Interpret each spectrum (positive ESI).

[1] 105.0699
#1 (50.016;4)
#2 (51.023;100) C4H3+ (C4H6 lost)
#3 (52.026;13)
#4 (74.015;2)
#5 (77.038;18) C6H5+ (C2H4 lost)
What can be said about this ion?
Composition C8H9+; not identified further. Confidence 1.00. Retention 0.8 min.

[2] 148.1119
#1 (53.038;16) C4H5+ (C6H9N lost)
#2 (55.053;12) C4H7+ (C6H7N lost)
#3 (65.037;8) C5H5+ (C5H9N lost)
#4 (67.053;16) C5H7+ (C5H7N lost)
#5 (72.935;15)
#6 (77.038;71) C6H5+ (C4H9N lost)
#7 (78.046;36)
#8 (79.053;12) C6H7+ (C4H7N lost)
#9 (87.983;11)
#10 (91.054;27) C7H7+ (C3H7N lost)
#11 (92.049;7) C6H6N+ (C4H8 lost)
#12 (93.069;11) C7H9+ (C3H5N lost)
#13 (94.063;8)
#14 (95.059;16)
#15 (105.058;88)
#16 (106.066;33) C7H8N+ (C3H6 lost)
#17 (117.055;27)
#18 (118.062;29)
#19 (132.079;65)
#20 (133.088;100)
#21 (134.087;15)
#22 (148.111;32) C10H14N+ precursor
What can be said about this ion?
Composition C10H14N+; not identified further. Confidence 0.99. Retention 0.5 min.
Structure candidates for C10H14N [M]+, most likely first: ethenyl-dimethyl-phenylazanium, C=C[N+](C)(C)c1ccccc1 0.08; CC1C[N+]1(C)c1ccccc1 (in silico) 0.03; none of these 0.89

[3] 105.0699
#1 (50.014;16)
#2 (51.023;100) C4H3+ (C4H6 lost)
#3 (52.026;7)
#4 (53.037;2)
#5 (58.063;3)
#6 (74.015;5)
#7 (77.040;28) C6H5+ (C2H4 lost)
#8 (78.045;6)
#9 (89.038;3)
Best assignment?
Composition C8H9+; not identified further. Confidence 1.00. Retention 0.7 min.

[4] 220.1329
#1 (55.054;44) C4H7+
#2 (68.049;35) C4H6N+
#3 (77.039;43) C6H5+
#4 (79.055;41) C6H7+
#5 (91.054;100) C7H7+
#6 (92.050;25) C6H6N+
#7 (105.070;53) C8H9+
#8 (117.055;20)
#9 (117.065;16)
#10 (118.065;26) C8H8N+
#11 (119.069;34)
#12 (128.059;16)
#13 (130.065;23) C9H8N+ (C4H10O2 lost)
#14 (131.072;46)
#15 (132.081;36) C9H10N+ (C4H8O2 lost)
#16 (133.087;57)
#17 (134.093;22)
#18 (144.079;27)
#19 (146.095;39) C10H12N+ (C3H6O2 lost)
#20 (158.094;62)
#21 (159.102;18)
#22 (160.109;19)
Identity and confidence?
Ion C13H18NO2+, likely [M+H]+ of C13H17NO2; structure open. Confidence 0.91. Retention 0.7 min.
Structure candidates for C13H17NO2 [M+H]+, most likely first: alminoprofen, C=C(C)CNc1ccc(C(C)C(=O)O)cc1 0.23; none of these 0.77

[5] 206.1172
#1 (55.055;27) C4H7+
#2 (77.037;30) C6H5+
#3 (79.052;51)
#4 (91.053;90) C7H7+
#5 (92.059;27)
#6 (105.070;36) C8H9+
#7 (106.065;42) C7H8N+
#8 (115.054;34) C9H7+ (C3H9NO2 lost)
#9 (116.056;22)
#10 (117.059;33)
#11 (118.063;27)
#12 (119.075;20)
#13 (123.089;19)
#14 (130.064;61) C9H8N+ (C3H8O2 lost)
#15 (131.073;28)
#16 (132.082;29)
#17 (135.094;16)
#18 (144.081;87) C10H10N+ (C2H6O2 lost)
#19 (145.085;50)
#20 (146.097;100) C10H12N+ (C2H4O2 lost)
#21 (147.101;18)
#22 (190.089;17)
Annotation?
Composition C12H16NO2+; not identified further. Confidence 0.97. Retention 0.5 min.

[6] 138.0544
#1 (51.022;71) C4H3+ (C3H5NO2 lost)
#2 (52.018;32) C3H2N+ (C4H6O2 lost)
#3 (52.033;31)
#4 (52.947;4)
#5 (53.038;61) C4H5+ (C3H3NO2 lost)
#6 (53.947;10)
#7 (55.934;86)
#8 (57.051;7)
#9 (60.987;57)
#10 (64.031;11)
#11 (65.039;83) C5H5+ (C2H3NO2 lost)
#12 (66.032;10) C4H4N+ (C3H4O2 lost)
#13 (66.045;10)
#14 (67.041;46)
#15 (67.932;16)
#16 (68.047;6)
#17 (78.034;85) C5H4N+ (C2H4O2 lost)
#18 (79.040;33)
#19 (81.937;33)
#20 (92.048;100) C6H6N+ (CH2O2 lost)
#21 (93.059;15)
#22 (94.064;30) C6H8N+ (CO2 lost)
Identity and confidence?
Composition C7H8NO2+; not identified further. Class: Pyridines and derivatives. Confidence 1.00. Retention 0.2 min.

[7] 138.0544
#1 (51.023;51) C4H3+ (C3H5NO2 lost)
#2 (52.033;11)
#3 (53.040;14) C4H5+ (C3H3NO2 lost)
#4 (56.050;5) C3H6N+ (C4H2O2 lost)
#5 (60.951;6)
#6 (62.948;3)
#7 (65.040;10) C5H5+ (C2H3NO2 lost)
#8 (66.034;8) C4H4N+ (C3H4O2 lost)
#9 (66.044;7)
#10 (67.043;14)
#11 (74.929;4)
#12 (78.034;100) C5H4N+ (C2H4O2 lost)
#13 (79.043;24)
#14 (80.049;8)
#15 (82.051;5)
#16 (92.049;3)
#17 (93.059;29)
#18 (94.065;10)
#19 (95.065;5)
#20 (108.080;9)
#21 (109.043;4)
#22 (121.053;5)
Best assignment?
Composition C7H8NO2+; not identified further. Class: Pyridines and derivatives. Confidence 1.00. Retention 0.3 min.

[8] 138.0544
#1 (51.023;33) C4H3+ (C3H5NO2 lost)
#2 (52.032;22)
#3 (52.948;20)
#4 (53.038;100) C4H5+ (C3H3NO2 lost)
#5 (55.934;86)
#6 (56.938;12)
#7 (60.954;23)
#8 (60.989;21)
#9 (65.038;77) C5H5+ (C2H3NO2 lost)
#10 (66.033;74) C4H4N+ (C3H4O2 lost)
#11 (66.042;43)
#12 (67.041;19)
#13 (67.053;36)
#14 (68.049;10)
#15 (78.033;58) C5H4N+ (C2H4O2 lost)
#16 (79.042;69)
#17 (81.936;43)
#18 (92.049;51) C6H6N+ (CH2O2 lost)
#19 (93.055;72)
#20 (94.064;37) C6H8N+ (CO2 lost)
#21 (95.069;32)
#22 (105.963;12)
What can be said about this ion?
Composition C7H8NO2+; not identified further. Class: Pyridines and derivatives. Confidence 1.00. Retention 0.2 min.

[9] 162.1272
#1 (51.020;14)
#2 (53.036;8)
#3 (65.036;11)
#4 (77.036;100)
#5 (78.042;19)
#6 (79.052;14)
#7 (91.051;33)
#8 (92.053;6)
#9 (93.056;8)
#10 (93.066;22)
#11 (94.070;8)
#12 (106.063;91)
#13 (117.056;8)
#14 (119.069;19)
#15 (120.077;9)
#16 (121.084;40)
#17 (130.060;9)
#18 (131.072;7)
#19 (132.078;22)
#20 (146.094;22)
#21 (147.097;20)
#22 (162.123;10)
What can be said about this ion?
Unknown. Retention 0.5 min.

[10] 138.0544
#1 (50.015;14)
#2 (51.023;53) C4H3+ (C3H5NO2 lost)
#3 (52.017;20) C3H2N+ (C4H6O2 lost)
#4 (52.032;35)
#5 (53.038;47) C4H5+ (C3H3NO2 lost)
#6 (53.948;6)
#7 (54.040;6)
#8 (55.934;63)
#9 (60.988;6)
#10 (62.992;6)
#11 (65.040;93) C5H5+ (C2H3NO2 lost)
#12 (66.033;9) C4H4N+ (C3H4O2 lost)
#13 (66.045;7)
#14 (77.039;17) C6H5+ (CH3NO2 lost)
#15 (78.034;100) C5H4N+ (C2H4O2 lost)
#16 (79.042;92)
#17 (81.938;38)
#18 (92.049;25) C6H6N+ (CH2O2 lost)
#19 (93.056;32)
#20 (94.064;16) C6H8N+ (CO2 lost)
#21 (95.066;5)
#22 (105.968;12)
What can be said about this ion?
Composition C7H8NO2+; not identified further. Class: Pyridines and derivatives. Confidence 1.00. Retention 0.2 min.

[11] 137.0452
#1 (51.015;3)
#2 (55.018;100) C3H3O+ (C2H2N4 lost)
#3 (55.924;3)
#4 (56.020;5)
#5 (58.941;5)
#6 (60.977;11)
#7 (65.003;4)
#8 (65.026;9)
#9 (66.033;3)
#10 (67.018;4)
#11 (68.039;4)
#12 (70.053;8)
#13 (78.021;15)
#14 (79.031;11)
#15 (80.039;3)
#16 (82.028;6) C4H4NO+ (CHN3 lost)
#17 (82.933;6)
#18 (83.011;4)
#19 (92.011;6)
#20 (94.024;3)
#21 (119.027;3)
#22 (120.029;2)
Best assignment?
Ion C5H5N4O+, likely [M+H]+ of C5H4N4O; structure open. Confidence 0.92. Retention 0.4 min.

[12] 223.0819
#1 (53.012;4) C2HN2+
#2 (55.029;32) C2H3N2+
#3 (67.026;4)
#4 (68.011;9)
#5 (73.045;3)
#6 (80.021;6)
#7 (80.047;9)
#8 (81.007;11) C3HN2O+
#9 (82.011;4)
#10 (82.039;7) C3H4N3+
#11 (82.064;5) C5H8N+
#12 (93.006;11)
#13 (94.038;7)
#14 (108.019;12) C4H2N3O+
#15 (110.033;100) C4H4N3O+
#16 (111.036;7)
#17 (126.102;7)
#18 (135.029;8) C5H3N4O+ (C4H8O2 lost)
#19 (136.014;87)
#20 (137.015;17)
#21 (153.038;30)
#22 (162.061;3)
Which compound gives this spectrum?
Ion C9H11N4O3+, likely [M+H]+ of C9H10N4O3; structure open. Class: Imidazopyrimidines. Confidence 0.97. Retention 0.4 min.

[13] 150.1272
#1 (53.038;39) C4H5+ (C6H11N lost)
#2 (55.030;6)
#3 (55.932;10)
#4 (69.070;15) C5H9+ (C5H7N lost)
#5 (72.937;19)
#6 (78.031;9)
#7 (80.049;100) C5H6N+ (C5H10 lost)
#8 (80.987;2)
#9 (81.060;18)
#10 (90.903;9)
#11 (91.053;21) C7H7+ (C3H9N lost)
#12 (94.050;5)
#13 (108.071;5)
#14 (125.106;8)
#15 (135.029;4)
Best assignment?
Composition C10H16N+; not identified further. Confidence 0.94. Retention 0.8 min.

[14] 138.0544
#1 (51.022;49) C4H3+ (C3H5NO2 lost)
#2 (52.031;74)
#3 (53.036;64)
#4 (53.948;10)
#5 (55.934;63)
#6 (59.961;22)
#7 (60.949;13)
#8 (65.038;100) C5H5+ (C2H3NO2 lost)
#9 (66.045;44)
#10 (67.040;36)
#11 (68.051;14)
#12 (72.933;12)
#13 (76.018;11)
#14 (76.965;16)
#15 (77.026;11)
#16 (78.034;12) C5H4N+ (C2H4O2 lost)
#17 (79.040;83)
#18 (81.937;61)
#19 (92.048;60) C6H6N+ (CH2O2 lost)
#20 (93.054;14)
#21 (94.067;10)
#22 (95.069;15)
Which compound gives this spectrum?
Composition C7H8NO2+; not identified further. Class: Pyridines and derivatives. Confidence 1.00. Retention 0.1 min.

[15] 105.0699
#1 (50.014;11)
#2 (51.023;100) C4H3+ (C4H6 lost)
#3 (52.026;5)
#4 (65.038;3)
#5 (77.038;40) C6H5+ (C2H4 lost)
Which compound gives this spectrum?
Composition C8H9+; not identified further. Confidence 1.00. Retention 0.7 min.

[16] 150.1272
#1 (50.013;3)
#2 (53.038;32) C4H5+ (C6H11N lost)
#3 (55.050;3)
#4 (67.042;5)
#5 (72.938;5)
#6 (78.033;13) C5H4N+ (C5H12 lost)
#7 (79.041;6)
#8 (80.048;100) C5H6N+ (C5H10 lost)
#9 (81.052;25)
#10 (82.066;8) C5H8N+ (C5H8 lost)
#11 (108.072;4)
#12 (111.095;3)
#13 (137.100;12)
What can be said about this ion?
Composition C10H16N+; not identified further. Class: Pyridines and derivatives. Confidence 1.00. Retention 0.7 min.
Structure candidates for C10H16N [M]+, most likely first: 1-pentylpyridin-1-ium, CCCCC[n+]1ccccc1 0.10; 1-pentan-3-ylpyridin-1-ium, CCC(CC)[n+]1ccccc1 0.04; 1-(2-methylbutyl)pyridin-1-ium, CCC(C)C[n+]1ccccc1 0.03; none of these 0.83

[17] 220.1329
#1 (51.023;21) C4H3+
#2 (55.056;48) C4H7+
#3 (65.038;12) C5H5+
#4 (77.039;35) C6H5+
#5 (91.054;100) C7H7+
#6 (105.071;65) C8H9+
#7 (117.057;17)
#8 (118.070;29)
#9 (127.054;12) C10H7+ (C3H11NO2 lost)
#10 (129.070;38) C10H9+ (C3H9NO2 lost)
#11 (130.064;23) C9H8N+ (C4H10O2 lost)
#12 (131.074;47)
#13 (132.082;81)
#14 (133.086;79)
#15 (144.081;47) C10H10N+ (C3H8O2 lost)
#16 (145.084;13)
#17 (146.002;16)
#18 (146.097;27) C10H12N+ (C3H6O2 lost)
#19 (147.099;29)
#20 (158.096;57) C11H12N+ (C2H6O2 lost)
#21 (159.101;48)
#22 (160.111;33) C11H14N+ (C2H4O2 lost)
What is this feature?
Ion C13H18NO2+, likely [M+H]+ of C13H17NO2; structure open. Confidence 0.92. Retention 0.7 min.
Structure candidates for C13H17NO2 [M+H]+, most likely first: alminoprofen, C=C(C)CNc1ccc(C(C)C(=O)O)cc1 0.23; none of these 0.77

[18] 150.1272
#1 (53.038;49) C4H5+ (C6H11N lost)
#2 (53.994;9)
#3 (54.035;4) C3H4N+ (C7H12 lost)
#4 (55.028;20)
#5 (56.048;9) C3H6N+ (C7H10 lost)
#6 (56.942;5)
#7 (57.935;3)
#8 (69.043;9)
#9 (69.068;4)
#10 (72.937;15)
#11 (77.036;16)
#12 (80.049;100) C5H6N+ (C5H10 lost)
#13 (81.056;11)
#14 (96.079;12) C6H10N+ (C4H6 lost)
What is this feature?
Composition C10H16N+; not identified further. Confidence 1.00. Retention 0.7 min.
Structure candidates for C10H16N [M]+, most likely first: 1-pentylpyridin-1-ium, CCCCC[n+]1ccccc1 0.14; 1-pentan-3-ylpyridin-1-ium, CCC(CC)[n+]1ccccc1 0.05; 1-(2-methylbutyl)pyridin-1-ium, CCC(C)C[n+]1ccccc1 0.04; none of these 0.77

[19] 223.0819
#1 (53.013;6) C2HN2+
#2 (55.029;40) C2H3N2+
#3 (55.052;4)
#4 (68.014;5) C3H2NO+
#5 (68.055;6)
#6 (80.024;8) C3H2N3+
#7 (81.008;32) C3HN2O+
#8 (82.039;11) C3H4N3+
#9 (82.065;7) C5H8N+
#10 (91.027;5)
#11 (91.054;9) C7H7+
#12 (94.039;7) C4H4N3+
#13 (98.093;4)
#14 (108.018;4) C4H2N3O+
#15 (110.035;100) C4H4N3O+
#16 (111.036;16)
#17 (133.980;3)
#18 (135.028;9)
#19 (136.015;100)
#20 (136.051;6) C6H6N3O+ (C3H5NO2 lost)
#21 (137.016;12)
#22 (153.040;8) C5H5N4O2+ (C4H6O lost)
What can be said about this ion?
Ion C9H11N4O3+, likely [M+H]+ of C9H10N4O3; structure open. Class: Imidazopyrimidines. Confidence 0.96. Retention 0.4 min.

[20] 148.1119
#1 (53.038;11) C4H5+ (C6H9N lost)
#2 (54.037;8)
#3 (65.039;11) C5H5+ (C5H9N lost)
#4 (71.930;12)
#5 (72.940;8)
#6 (77.038;70) C6H5+ (C4H9N lost)
#7 (78.045;33)
#8 (79.053;44) C6H7+ (C4H7N lost)
#9 (80.047;8)
#10 (91.054;15) C7H7+ (C3H7N lost)
#11 (94.024;8)
#12 (94.065;10) C6H8N+ (C4H6 lost)
#13 (105.056;100)
#14 (106.063;42)
#15 (107.074;16)
#16 (115.055;14)
#17 (117.055;23)
#18 (118.065;60) C8H8N+ (C2H6 lost)
#19 (120.081;9) C8H10N+ (C2H4 lost)
#20 (132.080;45) C9H10N+ (CH4 lost)
#21 (133.087;85)
#22 (134.091;24)
Identity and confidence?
Composition C10H14N+; not identified further. Confidence 0.99. Retention 0.5 min.
Structure candidates for C10H14N [M]+, most likely first: ethenyl-dimethyl-phenylazanium, C=C[N+](C)(C)c1ccccc1 0.08; CC1C[N+]1(C)c1ccccc1 (in silico) 0.03; none of these 0.89

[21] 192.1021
#1 (53.039;43) C4H5+
#2 (65.037;25)
#3 (77.038;32) C6H5+
#4 (78.041;17)
#5 (79.054;28) C6H7+
#6 (91.053;90) C7H7+
#7 (92.055;13)
#8 (94.063;23)
#9 (104.048;26)
#10 (105.053;16)
#11 (106.063;21)
#12 (108.081;14) C7H10N+ (C4H4O2 lost)
#13 (117.055;42)
#14 (118.064;27) C8H8N+ (C3H6O2 lost)
#15 (120.079;22)
#16 (128.060;19)
#17 (129.067;14)
#18 (130.064;100) C9H8N+ (C2H6O2 lost)
#19 (131.074;91)
#20 (132.078;15)
#21 (144.080;33) C10H10N+ (CH4O2 lost)
#22 (146.092;19)
Which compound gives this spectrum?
Composition C11H14NO2+; not identified further. Confidence 0.99. Retention 0.4 min.

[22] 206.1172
#1 (77.039;65) C6H5+
#2 (79.054;35) C6H7+
#3 (80.056;25)
#4 (91.054;100) C7H7+
#5 (105.069;42) C8H9+
#6 (106.073;20)
#7 (116.050;21) C8H6N+ (C4H10O2 lost)
#8 (117.058;73)
#9 (118.064;54) C8H8N+ (C4H8O2 lost)
#10 (119.036;19)
#11 (119.071;79)
#12 (120.072;23)
#13 (121.089;15)
#14 (128.061;75)
#15 (130.064;57) C9H8N+ (C3H8O2 lost)
#16 (131.069;25)
#17 (132.078;74)
#18 (144.078;72)
#19 (145.090;30)
#20 (146.094;50)
#21 (147.096;33)
#22 (148.072;17)
What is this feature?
Composition C12H16NO2+; not identified further. Confidence 0.99. Retention 0.5 min.

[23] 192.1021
#1 (51.940;12)
#2 (53.039;17) C4H5+
#3 (70.065;15) C4H8N+
#4 (77.040;66) C6H5+
#5 (78.045;31)
#6 (79.054;29) C6H7+
#7 (80.063;13)
#8 (91.055;78) C7H7+
#9 (103.053;12) C8H7+ (C3H7NO2 lost)
#10 (104.048;23) C7H6N+ (C4H8O2 lost)
#11 (104.059;31)
#12 (105.064;17)
#13 (116.048;21)
#14 (117.057;28)
#15 (118.066;24) C8H8N+ (C3H6O2 lost)
#16 (119.070;17)
#17 (128.063;33)
#18 (130.066;100) C9H8N+ (C2H6O2 lost)
#19 (131.073;91)
#20 (133.086;18)
#21 (146.097;38) C10H12N+ (CH2O2 lost)
#22 (149.109;32)
Best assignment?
Composition C11H14NO2+; not identified further. Confidence 0.98. Retention 0.4 min.

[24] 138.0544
#1 (51.023;16) C4H3+ (C3H5NO2 lost)
#2 (52.017;9) C3H2N+ (C4H6O2 lost)
#3 (52.032;23)
#4 (53.039;30) C4H5+ (C3H3NO2 lost)
#5 (55.042;14)
#6 (55.935;87)
#7 (56.046;21)
#8 (58.959;20)
#9 (60.989;29)
#10 (65.039;76) C5H5+ (C2H3NO2 lost)
#11 (66.046;30)
#12 (67.052;13)
#13 (68.022;9)
#14 (72.934;19)
#15 (77.027;12)
#16 (78.033;100) C5H4N+ (C2H4O2 lost)
#17 (79.041;69)
#18 (80.041;8)
#19 (81.937;15)
#20 (92.049;94) C6H6N+ (CH2O2 lost)
#21 (93.057;13)
#22 (94.066;43) C6H8N+ (CO2 lost)
Annotation?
Composition C7H8NO2+; not identified further. Class: Pyridines and derivatives. Confidence 1.00. Retention 0.1 min.

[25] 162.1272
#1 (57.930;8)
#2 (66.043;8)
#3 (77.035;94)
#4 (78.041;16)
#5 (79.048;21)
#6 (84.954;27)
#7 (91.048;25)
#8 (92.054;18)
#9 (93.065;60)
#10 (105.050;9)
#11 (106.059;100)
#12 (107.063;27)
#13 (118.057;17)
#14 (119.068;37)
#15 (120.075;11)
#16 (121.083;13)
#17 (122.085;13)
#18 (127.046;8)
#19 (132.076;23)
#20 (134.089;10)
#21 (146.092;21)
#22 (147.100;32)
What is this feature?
No confident match or formula. Retention 0.5 min.

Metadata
Study organism: Marine sponges, algae and tunicates
Study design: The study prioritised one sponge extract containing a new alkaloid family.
Extract: n-BuOH partition of EtOH extract
Method: UPLC-QTOF MS/MS, Agilent 6545
Material: marine sponge n-BuOH extract
Study: Marine Specimens Lab
